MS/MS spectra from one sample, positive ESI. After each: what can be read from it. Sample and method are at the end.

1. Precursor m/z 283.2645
MAJOR (10-100%): 69.0713; 79.0556 [C6H7+]; 81.0712 [C6H9+]; 83.0870 [C6H11+]; 93.0709 [C7H9+]; 95.0865 [C7H11+]; 97.0659 [C6H9O+]; 97.1023 [C7H13+]; 107.0866 [C8H11+]; 109.1021 [C8H13+]; 111.0815 [C7H11O+]; 111.1174 [C8H15+]; 121.1020 [C9H13+]; 125.0973 [C8H13O+]; 135.1177 [C10H15+]; 139.1129 [C9H15O+]; 149.1335 [C11H17+]; 153.1289 [C10H17O+]; 163.1490; 177.1647; 191.1806; 247.2430 [C18H31+ (loss of 2 H2O)]
-> Composition C18H35O2+; not identified further. Eluted at 7.7 min.

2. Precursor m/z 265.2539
MAJOR (10-100%): 69.0715; 79.0550 [C6H7+]; 81.0711 [C6H9+]; 83.0868 [C6H11+]; 93.0709 [C7H9+]; 95.0866 [C7H11+]; 97.0666; 97.1027 [C7H13+]; 107.0863 [C8H11+]; 109.1027 [C8H13+]; 111.0815 [C7H11O+]; 111.1175 [C8H15+]; 121.1023 [C9H13+]; 123.1180 [C9H15+]; 135.1179 [C10H15+]; 139.1138; 149.1340 [C11H17+]; 163.1494 [C12H19+]; 177.1642 [C13H21+ (loss of C5H12O)]; 191.1790; 247.2428 [C18H31+ (loss of H2O)]; 265.2548 [C18H33O+ precursor]
-> Composition C18H33O+; not identified further. Eluted at 7.7 min.

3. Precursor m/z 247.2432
MAJOR (10-100%): 79.0551 [C6H7+]; 81.0727; 91.0552 [C7H7+]; 93.0709 [C7H9+]; 94.0749; 95.0856 [C7H11+]; 105.0457; 105.0715 [C8H9+]; 107.0861 [C8H11+]; 109.1034; 121.1020 [C9H13+]; 135.1184 [C10H15+]; 149.1341 [C11H17+ (loss of C7H14)]; 163.1480; 164.1528; 177.1640 [C13H21+ (loss of C5H10)]; 247.2423 [C18H31+ precursor]
MINOR (0-10%): 69.0720; 95.0510; 122.1041; 165.1639 [C12H21+ (loss of C6H10)]; 191.1814 [C14H23+ (loss of C4H8)]
-> Composition C18H31+; not identified further. Eluted at 7.7 min.

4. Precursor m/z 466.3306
MAJOR (10-100%): 165.0926 [C10H13O2+]; 294.3170 [C20H40N+]; 295.3199; 312.3276 [C20H42NO+]; 466.3295 [C23H49NO6P+ precursor]
MINOR (0-10%): 89.0617; 95.0857; 98.9856; 133.0878; 149.1344; 155.0094; 166.0952; 177.1100; 187.1506; 283.1777; 296.3250; 313.3324; 373.2270; 392.2947 [C20H43NO4P+ (loss of C3H6O2)]; 393.2996; 448.3208 [C23H47NO5P+ (loss of H2O)]; 463.3007
-> C23H49NO6P+; most likely C23H48NO6P as [M+H]+. No structure assigned. Eluted at 7.8 min.
Structure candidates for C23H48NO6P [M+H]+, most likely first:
0.09 CCCCCCCCC=CCCCCCCCCNCCOP(=O)(O)OCC(O)CO (in silico)
0.91 none of these

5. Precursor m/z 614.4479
MAJOR (10-100%): 85.1012 [C6H13+]; 89.0600 [C4H9O2+]; 103.0392 [C4H7O3+]; 131.0781; 133.0863 [C6H13O3+]; 140.0699; 147.0649; 175.1006 [C11H13NO+•]; 177.1139 [C8H17O4+]; 213.2204; 257.2486 [C16H33O2+]; 301.2767 [C18H37O3+]; 321.2402; 519.3072; 561.3952; 597.4285; 611.3754; 614.4514 [C30H64NO11+ precursor]
MINOR (0-10%): 87.0462; 169.1985; 207.1232 [C9H19O5+]; 429.2339 [C18H37O11+]
-> Composition C30H64NO11+; not identified further. Eluted at 7.9 min.

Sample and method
Source given for the study: food metagenome
MS platform: maXis
Preparation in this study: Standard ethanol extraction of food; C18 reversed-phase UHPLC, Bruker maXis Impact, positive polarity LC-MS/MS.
Run details: method: C18 RP-UHPLC, positive polarity, maXis Impact; extract: ethanol; material: food
Study: GFOP - Food - Plate9 complex
